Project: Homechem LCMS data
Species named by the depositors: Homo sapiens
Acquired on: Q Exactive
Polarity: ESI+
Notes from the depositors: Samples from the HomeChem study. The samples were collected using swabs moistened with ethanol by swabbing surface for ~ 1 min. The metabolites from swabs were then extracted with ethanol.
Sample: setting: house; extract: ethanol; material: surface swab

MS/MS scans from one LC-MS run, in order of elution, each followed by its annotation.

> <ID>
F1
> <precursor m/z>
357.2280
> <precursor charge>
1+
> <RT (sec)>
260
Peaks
* [149.133, 100%] C11H17+
* [109.101, 89%] C8H13+
* [125.096, 72%] C8H13O+
* [111.044, 53%] C6H7O2+
* [143.107, 50%] C8H15O2+
* [107.086, 49%] C8H11+
* [83.086, 47%] C6H11+
* [127.076, 36%] C7H11O2+
* [121.101, 35%]
* [175.112, 35%] C12H15O+
* [123.117, 34%] C9H15+
* [321.207, 32%] C19H29O4+ (loss of 2 H2O)
* [303.196, 32%] C19H27O3+ (loss of 3 H2O)
* [205.195, 30%] C15H25+
* [153.091, 29%] C9H13O2+
* [223.206, 29%] C15H27O+
* [95.086, 26%] C7H11+
* [135.081, 25%] C9H11O+
//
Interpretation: Ion C19H33O6+, likely [M+H]+ of C19H32O6; structure open. Confidence 0.87.

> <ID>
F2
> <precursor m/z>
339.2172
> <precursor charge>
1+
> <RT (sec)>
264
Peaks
* [169.086, 100%] C9H13O3+
* [123.081, 80%]
* [107.086, 46%] C8H11+
* [121.101, 43%]
* [95.086, 40%] C7H11+
* [109.101, 39%] C8H13+
* [125.096, 38%] C8H13O+
* [141.091, 38%] C8H13O2+
* [109.065, 34%] C7H9O+
* [339.217, 34%] C19H31O5+ (precursor)
* [111.081, 31%] C7H11O+
* [133.101, 31%] C10H13+
* [153.055, 30%] C8H9O3+
* [81.070, 29%] C6H9+
* [137.096, 29%] C9H13O+
* [93.070, 27%] C7H9+
* [151.112, 25%] C10H15O+
* [119.086, 25%] C9H11+
//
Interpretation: Composition C19H31O5+; not identified further. Confidence 1.00.

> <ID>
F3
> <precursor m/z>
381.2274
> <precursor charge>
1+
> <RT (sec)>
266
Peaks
* [381.226, 100%] C21H33O6+ (precursor)
* [123.081, 63%]
* [109.065, 30%] C7H9O+
* [107.086, 29%] C8H11+
* [125.096, 25%] C8H13O+
* [109.101, 23%] C8H13+
* [135.081, 23%] C9H11O+
* [121.101, 22%]
* [93.070, 22%] C7H9+
* [119.086, 22%] C9H11+
* [81.070, 21%] C6H9+
* [149.096, 21%] C10H13O+
* [95.086, 21%] C7H11+
* [111.081, 19%] C7H11O+
* [363.217, 19%] C21H31O5+ (loss of H2O)
* [175.111, 18%] C12H15O+
* [133.101, 18%] C10H13+
* [137.096, 17%] C9H13O+
//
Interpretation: Composition C21H33O6+; not identified further. Confidence 0.99.

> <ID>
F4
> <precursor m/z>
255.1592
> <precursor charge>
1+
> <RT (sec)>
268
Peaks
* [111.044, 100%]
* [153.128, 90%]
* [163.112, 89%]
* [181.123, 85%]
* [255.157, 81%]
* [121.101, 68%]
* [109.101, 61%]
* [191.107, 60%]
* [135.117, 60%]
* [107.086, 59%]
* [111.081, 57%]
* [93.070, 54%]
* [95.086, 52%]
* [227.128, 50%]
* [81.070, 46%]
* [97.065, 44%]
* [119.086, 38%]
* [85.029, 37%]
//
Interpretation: Unknown.

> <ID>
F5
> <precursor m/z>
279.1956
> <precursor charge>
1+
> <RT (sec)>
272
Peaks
* [151.112, 100%] C10H15O+
* [279.196, 98%] C17H27O3+ (precursor)
* [109.065, 98%] C7H9O+
* [95.086, 93%] C7H11+
* [81.070, 93%] C6H9+
* [161.133, 88%] C12H17+
* [109.101, 84%] C8H13+
* [107.086, 82%] C8H11+
* [145.101, 76%] C11H13+
* [123.081, 70%]
* [261.186, 69%] C17H25O2+ (loss of H2O)
* [201.164, 68%] C15H21+ (loss of C2H6O3)
* [93.070, 67%] C7H9+
* [159.117, 67%] C12H15+
* [119.086, 64%] C9H11+
* [121.101, 59%]
* [133.101, 57%] C10H13+
* [219.057, 49%]
//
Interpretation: Level 3: related to the [M+H-H2O]+ ion of 5-hydroxyculmorin, CC1(C)C(O)CCC2(C)C3C(O)CC2(C)C(O)C31, with +C2H2O (+42.0106 Da). 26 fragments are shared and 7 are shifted. Ion formula C17H27O3+. Treat the relationship as a lead only.

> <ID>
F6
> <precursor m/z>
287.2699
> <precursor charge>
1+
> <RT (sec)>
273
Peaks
* [226.217, 100%] C14H28NO+ (loss of C2H7NO)
* [270.243, 13%] C16H32NO2+ (loss of NH3)
* [287.270, 12%] C16H35N2O2+ (precursor)
* [88.076, 2%]
//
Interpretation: Ion C16H35N2O2+, likely [M+H]+ of C16H34N2O2; structure open. Confidence 0.99.
Ranked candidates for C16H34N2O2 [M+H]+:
0.23 N-[2-(2-hydroxyethylamino)ethyl]dodecanamide, CCCCCCCCCCCC(=O)NCCNCCO
0.77 other

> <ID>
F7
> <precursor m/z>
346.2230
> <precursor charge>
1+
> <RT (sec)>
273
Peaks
* [113.060, 100%] C6H9O2+
* [97.065, 70%] C6H9O+
* [99.044, 55%] C5H7O2+
* [101.060, 32%] C5H9O2+
* [119.086, 31%] C9H11+
* [111.081, 30%] C7H11O+
* [227.220, 30%]
* [95.086, 15%] C7H11+
* [226.217, 14%] C14H28NO+
* [95.049, 14%] C6H7O+
* [123.081, 13%]
* [79.055, 12%] C6H7+
* [115.076, 12%] C6H11O2+
* [91.054, 10%] C7H7+
* [93.070, 10%] C7H9+
* [295.191, 8%]
* [81.070, 8%] C6H9+
* [157.086, 7%] C8H13O3+
//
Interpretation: Ion C17H32NO6+, likely [M+NH4]+ of C17H28O6; structure open. Confidence 0.88.

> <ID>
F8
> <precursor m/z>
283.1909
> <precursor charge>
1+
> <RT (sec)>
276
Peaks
* [109.101, 100%] C8H13+
* [247.170, 94%] C16H23O2+ (loss of 2 H2O)
* [137.096, 83%] C9H13O+
* [219.175, 64%] C15H23O+ (loss of CH2O2 + H2O)
* [265.180, 52%] C16H25O3+ (loss of H2O)
* [237.185, 39%] C15H25O2+ (loss of CH2O2)
* [111.081, 35%] C7H11O+
* [224.201, 33%]
* [229.159, 32%] C16H21O+ (loss of 3 H2O)
* [155.107, 30%] C9H15O2+
* [95.086, 28%] C7H11+
* [139.112, 27%] C9H15O+
* [121.101, 21%]
* [123.081, 21%]
* [107.086, 19%] C8H11+
* [135.117, 18%] C10H15+
* [93.070, 17%] C7H9+
* [81.070, 16%] C6H9+
//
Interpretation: Composition C16H27O4+; not identified further. Confidence 1.00.

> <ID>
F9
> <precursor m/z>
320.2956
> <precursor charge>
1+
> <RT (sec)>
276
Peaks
* [320.295, 100%] C21H38NO+ (precursor)
* [91.054, 45%] C7H7+
* [183.175, 16%] C12H23O+
* [228.233, 12%] C14H30NO+ (loss of C7H8)
* [212.238, 11%] C14H30N+
* [136.112, 5%] C9H14N+
* [95.086, 5%] C7H11+
* [155.107, 5%]
* [120.081, 4%] C8H10N+
* [109.101, 3%] C8H13+
* [97.101, 3%] C7H13+
* [83.086, 2%] C6H11+
* [127.112, 2%] C8H15O+
* [137.096, 2%]
* [119.085, 2%]
* [111.117, 2%]
* [302.176, 1%]
* [166.086, 1%]
//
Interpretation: Composition C21H38NO+; not identified further. Likely class: Benzene and substituted derivatives. Confidence 1.00.

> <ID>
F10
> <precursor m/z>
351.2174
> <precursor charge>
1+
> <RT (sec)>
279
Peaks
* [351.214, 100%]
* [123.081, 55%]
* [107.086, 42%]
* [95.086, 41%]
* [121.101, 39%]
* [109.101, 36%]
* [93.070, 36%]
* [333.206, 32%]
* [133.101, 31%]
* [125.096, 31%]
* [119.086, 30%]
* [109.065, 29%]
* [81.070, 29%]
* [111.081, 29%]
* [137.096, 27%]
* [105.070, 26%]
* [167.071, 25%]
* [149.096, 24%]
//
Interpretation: Unassigned.

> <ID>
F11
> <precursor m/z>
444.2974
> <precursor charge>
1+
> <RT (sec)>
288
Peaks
* [93.070, 100%] C7H9+
* [107.086, 67%] C8H11+
* [133.101, 53%] C10H13+
* [123.080, 45%]
* [109.065, 44%] C7H9O+
* [125.096, 42%] C8H13O+
* [99.044, 41%]
* [147.117, 39%] C11H15+
* [109.102, 38%] C8H13+
* [165.128, 34%] C11H17O+
* [97.065, 33%] C6H9O+
* [95.086, 30%] C7H11+
* [105.070, 29%] C8H9+
* [83.049, 28%] C5H7O+
* [149.096, 27%] C10H13O+
* [81.070, 26%] C6H9+
* [121.101, 26%]
* [137.096, 24%] C9H13O+
//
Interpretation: Level 3: related to the [M+NH4]+ ion of Bonactin, CCC(O)CC1CCC(C(C)C(=O)OC(C)CC2CCC(C(C)C(=O)O)O2)O1, with +C2H2 (+26.0157 Da). (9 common, 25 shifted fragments) Ion C23H42NO7+, neutral C23H38O7. The link is tentative.

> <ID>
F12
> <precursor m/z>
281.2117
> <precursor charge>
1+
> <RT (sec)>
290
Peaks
* [109.101, 100%] C8H13+
* [95.086, 76%] C7H11+
* [281.212, 67%] C17H29O3+ (precursor)
* [107.086, 58%] C8H11+
* [121.101, 56%]
* [149.133, 44%] C11H17+
* [123.081, 36%]
* [177.164, 33%] C13H21+
* [123.117, 28%] C9H15+
* [147.117, 27%] C11H15+
* [81.070, 26%] C6H9+
* [135.117, 25%] C10H15+
* [119.086, 24%] C9H11+
* [93.070, 24%] C7H9+
* [137.096, 23%] C9H13O+
* [217.196, 23%] C16H25+ (loss of CH2O2 + H2O)
* [83.086, 22%] C6H11+
* [153.091, 22%] C9H13O2+
//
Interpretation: Composition C17H29O3+; not identified further. Confidence 0.99.

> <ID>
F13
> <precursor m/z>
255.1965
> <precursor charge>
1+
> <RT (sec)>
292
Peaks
* [109.101, 100%] C8H13+
* [237.185, 91%] C15H25O2+ (loss of H2O)
* [121.101, 79%]
* [191.180, 74%] C14H23+ (loss of CH2O2 + H2O)
* [107.086, 67%] C8H11+
* [95.086, 57%] C7H11+
* [177.164, 56%] C13H21+ (loss of C2H6O3)
* [219.175, 53%] C15H23O+ (loss of 2 H2O)
* [135.117, 52%] C10H15+
* [161.133, 50%] C12H17+ (loss of C3H10O3)
* [137.096, 44%] C9H13O+
* [179.143, 42%] C12H19O+ (loss of C3H8O2)
* [83.086, 30%] C6H11+
* [111.081, 29%] C7H11O+
* [151.112, 26%] C10H15O+
* [201.164, 26%] C15H21+ (loss of 3 H2O)
* [85.065, 24%] C5H9O+
* [81.070, 24%] C6H9+
//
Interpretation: Composition C15H27O3+; not identified further. Confidence 1.00.

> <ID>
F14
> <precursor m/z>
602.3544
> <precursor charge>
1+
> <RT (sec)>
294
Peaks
* [170.118, 100%] C9H16NO2+
* [227.128, 49%] C12H19O4+
* [125.096, 40%] C8H13O+
* [107.086, 26%] C8H11+
* [97.101, 23%] C7H13+
* [153.091, 20%] C9H13O2+
* [414.249, 20%] C21H36NO7+
* [189.112, 19%] C9H17O4+
* [135.081, 17%] C9H11O+
* [397.224, 12%] C21H33O7+
* [142.123, 10%] C8H16NO+
* [124.112, 9%] C8H14N+
* [415.233, 9%] C21H35O8+
* [83.086, 8%] C6H11+
* [152.107, 8%] C9H14NO+
* [79.055, 8%] C6H7+
* [566.332, 7%] C30H48NO9+ (loss of 2 H2O)
* [396.239, 7%] C21H34NO6+
//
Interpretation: Tentative composition C30H52NO11+. Confidence 0.67.

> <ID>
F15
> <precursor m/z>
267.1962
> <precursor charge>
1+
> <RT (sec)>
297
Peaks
* [267.196, 100%] C16H27O3+ (precursor)
* [95.086, 94%] C7H11+
* [123.081, 92%]
* [109.101, 90%] C8H13+
* [121.101, 83%]
* [209.118, 78%] C12H17O3+ (loss of C4H10)
* [249.185, 72%] C16H25O2+ (loss of H2O)
* [107.086, 65%] C8H11+
* [109.065, 63%] C7H9O+
* [137.096, 63%] C9H13O+
* [81.070, 61%] C6H9+
* [133.101, 51%] C10H13+
* [119.086, 47%] C9H11+
* [123.117, 46%] C9H15+
* [93.070, 45%] C7H9+
* [135.117, 43%] C10H15+
* [111.081, 43%] C7H11O+
* [147.117, 43%] C11H15+
//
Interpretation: Composition C16H27O3+; not identified further. Confidence 0.97.

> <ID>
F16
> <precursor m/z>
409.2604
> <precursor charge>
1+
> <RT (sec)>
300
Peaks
* [409.258, 100%] C23H37O6+ (precursor)
* [123.081, 20%]
* [107.086, 20%] C8H11+
* [95.086, 19%] C7H11+
* [109.102, 18%] C8H13+
* [121.101, 15%]
* [99.044, 14%] C5H7O2+
* [119.086, 14%] C9H11+
* [125.096, 13%] C8H13O+
* [137.096, 12%] C9H13O+
* [93.070, 12%] C7H9+
* [111.081, 12%] C7H11O+
* [161.096, 12%] C11H13O+
* [81.070, 12%] C6H9+
* [97.065, 12%] C6H9O+
* [109.065, 12%] C7H9O+
* [145.102, 11%] C11H13+
* [149.097, 10%] C10H13O+
//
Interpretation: Composition C23H37O6+; not identified further. Confidence 0.99.

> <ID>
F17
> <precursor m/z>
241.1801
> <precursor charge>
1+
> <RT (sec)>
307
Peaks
* [81.070, 100%] C6H9+
* [93.070, 75%] C7H9+
* [149.133, 71%] C11H17+ (loss of C3H8O3)
* [107.086, 46%] C8H11+
* [159.117, 44%] C12H15+ (loss of C2H10O3)
* [95.086, 40%] C7H11+
* [121.101, 34%]
* [135.117, 32%] C10H15+
* [133.101, 29%]
* [131.086, 28%] C10H11+
* [195.138, 27%] C12H19O2+ (loss of C2H6O)
* [79.055, 26%] C6H7+
* [83.086, 25%] C6H11+
* [91.054, 24%] C7H7+
* [177.128, 20%] C12H17O+ (loss of C2H8O2)
* [117.070, 19%] C9H9+
* [85.065, 17%] C5H9O+
* [111.081, 16%] C7H11O+
//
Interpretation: Composition C14H25O3+; not identified further. Confidence 0.98.

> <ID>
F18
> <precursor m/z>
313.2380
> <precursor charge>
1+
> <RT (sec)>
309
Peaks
* [109.101, 100%] C8H13+
* [95.086, 33%] C7H11+
* [123.117, 29%] C9H15+
* [83.086, 19%] C6H11+
* [135.117, 18%] C10H15+
* [107.086, 18%] C8H11+
* [231.211, 16%] C17H27+ (loss of CH6O4)
* [149.133, 16%] C11H17+
* [121.101, 16%]
* [151.149, 15%] C11H19+
* [125.096, 15%] C8H13O+
* [81.070, 15%] C6H9+
* [143.107, 14%]
* [191.180, 13%] C14H23+
* [137.133, 10%] C10H17+
* [127.112, 10%]
* [97.101, 9%] C7H13+
* [85.065, 9%]
//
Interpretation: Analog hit: Nephrosteranic acid | CCCCCCCCCCCC1OC(=O)C(C)C1C(=O)O | [M+H]+ | delta +14.0157 | +CH2. (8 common, 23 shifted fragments) Ion C18H33O4+, neutral C18H32O4. The link is tentative.

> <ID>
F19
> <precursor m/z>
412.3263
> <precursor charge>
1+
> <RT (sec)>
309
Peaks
* [89.060, 100%] C4H9O2+
* [133.086, 45%] C6H13O3+
* [283.176, 20%] C12H27O7+
* [395.301, 17%] C20H43O7+ (loss of NH3)
* [177.112, 14%] C8H17O4+
* [125.097, 12%] C8H13O+
* [107.086, 11%] C8H11+
* [93.070, 9%] C7H9+
* [95.086, 7%] C7H11+
* [81.070, 7%] C6H9+
* [109.101, 7%] C8H13+
* [123.081, 7%]
* [119.086, 6%] C9H11+
* [121.102, 6%]
* [137.097, 6%] C9H13O+
* [351.217, 6%]
* [99.044, 6%] C5H7O2+
* [145.101, 5%] C11H13+
//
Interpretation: Ion C20H46NO7+, likely [M+NH4]+ of C20H42O7; structure open. Likely class: Organooxygen compounds. Confidence 0.95.
Ranked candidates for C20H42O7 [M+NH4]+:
0.38 CCCCCCCCOCCOCCOCCOCCOCCOCCO
0.04 CCCCC(CC)COCCOCCOCCOCCOCCOCCO
0.58 other

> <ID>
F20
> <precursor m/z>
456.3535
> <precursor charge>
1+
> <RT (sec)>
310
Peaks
* [89.060, 100%] C4H9O2+
* [133.086, 47%] C6H13O3+
* [327.202, 16%] C14H31O8+
* [439.327, 14%] C22H47O8+ (loss of NH3)
* [177.113, 12%] C8H17O4+
* [123.081, 7%]
* [93.070, 6%] C7H9+
* [107.086, 6%] C8H11+
* [95.086, 6%] C7H11+
* [109.102, 5%] C8H13+
* [119.086, 5%] C9H11+
* [121.101, 4%]
* [97.065, 4%] C6H9O+
* [81.070, 4%] C6H9+
* [125.096, 4%] C8H13O+
* [111.081, 4%]
* [87.044, 3%]
* [127.076, 3%]
//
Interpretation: Ion C22H50NO8+, likely [M+NH4]+ of C22H46O8; structure open. Likely class: Organooxygen compounds. Confidence 0.94.
Ranked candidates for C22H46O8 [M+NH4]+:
0.28 CCCCCCCCOCCOCCOCCOCCOCCOCCOCCO
0.03 CCCCC(CC)COCCOCCOCCOCCOCCOCCOCCO
0.69 other

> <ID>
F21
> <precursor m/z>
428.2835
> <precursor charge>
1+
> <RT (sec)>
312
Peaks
* [117.070, 100%] C9H9+
* [330.316, 65%] C23H40N+ (loss of H2O4S)
* [212.238, 20%] C14H30N+
* [119.086, 10%] C9H11+
* [428.284, 8%] C23H42NO4S+ (precursor)
* [348.327, 6%] C23H42NO+ (loss of SO3)
* [135.081, 5%] C9H11O+
* [93.070, 3%]
* [99.044, 3%]
* [91.054, 3%]
* [341.131, 3%]
* [215.037, 2%]
* [115.054, 2%]
//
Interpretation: C23H42NO4S+ fits the precursor and fragments; [M+H]+ of C23H41NO4S. Structure not assigned.

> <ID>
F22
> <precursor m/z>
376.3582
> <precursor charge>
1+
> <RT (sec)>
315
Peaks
* [119.086, 100%] C9H11+
* [376.359, 42%] C25H46NO+ (precursor)
* [256.264, 16%] C16H34NO+
* [91.054, 6%] C7H7+
* [117.070, 3%]
* [258.279, 2%]
//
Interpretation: Ion C25H46NO+, likely [M]+ of C25H46NO; structure open. Likely class: Benzene and substituted derivatives. Confidence 0.76.
Ranked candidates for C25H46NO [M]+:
0.15 CCc1ccc(C[N+](C)(C)CCCCCCCCCCCCCCO)cc1 (in silico)
0.85 other

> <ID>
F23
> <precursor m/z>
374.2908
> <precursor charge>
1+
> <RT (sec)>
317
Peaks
* [119.086, 100%] C9H11+
* [199.133, 22%] C11H19O3+
* [254.248, 19%] C16H32NO+
* [91.054, 14%] C7H7+
* [95.086, 13%] C7H11+
* [109.102, 12%] C8H13+
* [81.070, 11%] C6H9+
* [107.086, 9%] C8H11+
* [123.081, 8%]
* [125.097, 7%] C8H13O+
* [117.070, 6%] C9H9+
* [105.070, 6%] C8H9+
* [93.070, 6%] C7H9+
* [121.101, 6%]
* [83.086, 6%] C6H11+
* [123.117, 5%] C9H15+
* [282.280, 5%] C18H36NO+ (loss of C2H4O4)
* [97.102, 5%] C7H13+
//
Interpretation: Tentative composition C20H40NO5+. Confidence 0.72.

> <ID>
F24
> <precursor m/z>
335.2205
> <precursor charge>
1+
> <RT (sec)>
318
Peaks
* [335.220, 100%] C18H32NaO4+ (precursor)
* [109.101, 22%] C8H13+
* [95.086, 20%] C7H11+
* [123.081, 19%]
* [107.086, 16%] C8H11+
* [121.101, 14%]
* [93.070, 12%] C7H9+
* [125.096, 11%] C8H13O+
* [119.086, 11%] C9H11+
* [81.070, 11%] C6H9+
* [133.102, 11%] C10H13+
* [109.065, 11%] C7H9O+
* [317.212, 10%]
* [111.081, 9%] C7H11O+
* [105.070, 9%] C8H9+
* [135.117, 9%] C10H15+
* [147.117, 9%] C11H15+
* [137.096, 9%] C9H13O+
//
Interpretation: Composition C18H32NaO4+; not identified further. Another ion of the same compound would help confirm this. Confidence 0.96.

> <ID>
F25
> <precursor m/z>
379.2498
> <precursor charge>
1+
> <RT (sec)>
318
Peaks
* [379.247, 100%] C22H35O5+ (precursor)
* [95.086, 28%] C7H11+
* [109.101, 28%] C8H13+
* [209.118, 28%] C12H17O3+
* [107.086, 27%] C8H11+
* [121.101, 24%]
* [125.096, 22%]
* [93.070, 21%] C7H9+
* [123.081, 20%]
* [81.070, 19%] C6H9+
* [135.117, 16%] C10H15+
* [137.096, 16%] C9H13O+
* [163.112, 16%] C11H15O+
* [133.101, 15%] C10H13+
* [109.065, 15%] C7H9O+
* [119.086, 14%] C9H11+
* [99.044, 14%]
* [361.238, 14%] C22H33O4+ (loss of H2O)
//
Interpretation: Level 3: related to the [M+H]+ ion of 6-Oxocativic acid, CC1=CC(=O)C2C(C)(C)CCCC2(C)C1CCC(C)CC(=O)O, with +C2H2O2 (+58.0055 Da). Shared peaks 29, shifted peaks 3. Ion C22H35O5+, neutral C22H34O5. The formula is firmer than the structure.

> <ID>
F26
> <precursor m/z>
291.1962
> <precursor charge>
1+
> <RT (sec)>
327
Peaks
* [291.196, 100%] C18H27O3+ (precursor)
* [107.049, 99%] C7H7O+
* [149.096, 61%] C10H13O+
* [95.086, 28%] C7H11+
* [163.112, 26%] C11H15O+
* [109.101, 25%] C8H13+
* [151.112, 25%] C10H15O+
* [81.070, 24%] C6H9+
* [93.070, 22%] C7H9+
* [119.086, 22%] C9H11+
* [107.086, 22%] C8H11+
* [273.185, 20%] C18H25O2+ (loss of H2O)
* [121.101, 19%]
* [123.081, 18%]
* [121.065, 17%] C8H9O+
* [187.112, 17%] C13H15O+
* [133.101, 17%] C10H13+
* [97.065, 16%] C6H9O+
//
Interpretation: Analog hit: FA 18:4 | [M+H]+ | delta +13.9793 | +O -H2. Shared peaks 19, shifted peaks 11. Ion C18H27O3+, neutral C18H26O3. The formula is firmer than the structure.

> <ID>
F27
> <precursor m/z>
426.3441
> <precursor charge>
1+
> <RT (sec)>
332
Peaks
* [89.060, 100%] C4H9O2+
* [133.086, 39%] C6H13O3+
* [85.101, 24%] C6H13+
* [409.316, 18%] C21H45O7+ (loss of NH3)
* [177.112, 9%] C8H17O4+
* [283.175, 8%] C12H27O7+
* [215.201, 6%] C13H27O2+
* [81.070, 6%] C6H9+
* [109.101, 5%] C8H13+
* [95.086, 4%] C7H11+
* [123.081, 4%]
* [107.086, 4%]
* [87.044, 3%]
* [121.101, 3%]
* [127.148, 3%]
* [107.071, 3%]
* [99.044, 3%]
* [117.091, 3%]
//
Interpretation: Ion C21H48NO7+, likely [M+NH4]+ of C21H44O7; structure open. Likely class: Organooxygen compounds. Confidence 0.99.
Ranked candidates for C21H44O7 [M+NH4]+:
0.49 CCCCCCCCCOCCOCCOCCOCCOCCOCCO
0.51 other

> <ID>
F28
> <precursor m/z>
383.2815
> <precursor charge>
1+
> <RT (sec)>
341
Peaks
* [109.101, 100%] C8H13+
* [137.096, 60%] C9H13O+
* [347.259, 38%] C22H35O3+ (loss of 2 H2O)
* [95.086, 32%] C7H11+
* [121.101, 29%]
* [329.248, 28%] C22H33O2+ (loss of 3 H2O)
* [319.264, 27%] C21H35O2+ (loss of CH2O2 + H2O)
* [107.086, 24%] C8H11+
* [83.086, 23%] C6H11+
* [155.107, 23%] C9H15O2+
* [125.096, 20%] C8H13O+
* [123.117, 20%] C9H15+
* [149.133, 19%] C11H17+
* [277.253, 19%] C19H33O+
* [111.117, 18%] C8H15+
* [151.112, 17%] C10H15O+
* [135.117, 17%] C10H15+
* [365.269, 16%] C22H37O4+ (loss of H2O)
//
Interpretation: Ion C22H39O5+, likely [M+H]+ of C22H38O5; structure open. Confidence 0.88.

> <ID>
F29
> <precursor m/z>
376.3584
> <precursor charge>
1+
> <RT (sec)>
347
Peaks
* [376.358, 100%] C25H46NO+ (precursor)
* [119.086, 49%] C9H11+
* [91.054, 37%] C7H7+
* [284.295, 18%] C18H38NO+ (loss of C7H8)
* [268.300, 7%] C18H38N+
* [240.269, 6%] C16H34N+
* [135.081, 6%] C9H11O+
* [211.206, 4%] C14H27O+
* [256.264, 4%] C16H34NO+
* [117.070, 4%] C9H9+
* [95.086, 3%] C7H11+
* [83.086, 2%]
* [97.101, 2%]
* [81.070, 1%]
* [109.101, 1%]
* [118.086, 1%]
* [266.285, 1%]
* [120.089, 1%]
//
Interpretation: Composition C25H46NO+; not identified further. Likely class: Benzene and substituted derivatives. Confidence 0.92.
